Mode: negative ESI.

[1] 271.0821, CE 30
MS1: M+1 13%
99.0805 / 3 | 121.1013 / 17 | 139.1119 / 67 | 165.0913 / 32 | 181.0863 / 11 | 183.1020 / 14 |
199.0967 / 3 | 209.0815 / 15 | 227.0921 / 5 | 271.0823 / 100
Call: Ion C12H15O7-, likely [M-H]- of C12H16O7; structure open. Retention 30 s.
Annotated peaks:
- m/z 99.0805 C6H11O-
- m/z 121.1013 C9H13-
- m/z 139.1119 C9H15O-
- m/z 165.0913 C10H13O2-
- m/z 181.0863 C10H13O3- (loss of C2H2O4)
- m/z 183.1020 C10H15O3- (loss of C2O4)
- m/z 199.0967 C10H15O4- (loss of C2O3)
- m/z 209.0815 C11H13O4- (loss of CH2O3)
- m/z 227.0921 C11H15O5- (loss of CO2)
- m/z 271.0823 precursor

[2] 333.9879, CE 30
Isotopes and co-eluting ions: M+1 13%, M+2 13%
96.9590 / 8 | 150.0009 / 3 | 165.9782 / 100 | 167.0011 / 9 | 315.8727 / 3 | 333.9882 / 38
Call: Ion C11H12NO5S3-, likely [M-H]- of C11H13NO5S3; structure open. Retention 30 s.
Possible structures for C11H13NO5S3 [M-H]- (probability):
- 0.11 O=S(=O)(O)OCCOCCSc1nc2ccccc2s1 (in silico)
- 0.89 none of these
Annotated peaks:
- m/z 96.9590 HO4S-
- m/z 165.9782 C7H4NS2-
- m/z 167.0011 C4H7O5S-
- m/z 333.9882 precursor

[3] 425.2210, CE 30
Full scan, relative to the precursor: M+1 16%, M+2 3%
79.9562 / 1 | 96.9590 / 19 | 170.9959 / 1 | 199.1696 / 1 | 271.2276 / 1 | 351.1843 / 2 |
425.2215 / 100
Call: Ion C19H37O8S-, likely [M-H]- of C19H38O8S; structure open. Retention 30 s.
Annotated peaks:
- m/z 96.9590 HO4S-
- m/z 170.9959 C3H7O6S-
- m/z 199.1696 C12H23O2-
- m/z 351.1843 C16H31O6S- (loss of C3H6O2)
- m/z 425.2215 precursor

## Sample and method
Sample origin: Mus musculus
Instrument: Thermo Q Exactive HF-X Orbitrap
Material: Liver
Extract: acetonitrile/methanol/water 4/4/2
Method: HILIC negative mode
Genotype: wild type
Treatment: fed (control)
Title: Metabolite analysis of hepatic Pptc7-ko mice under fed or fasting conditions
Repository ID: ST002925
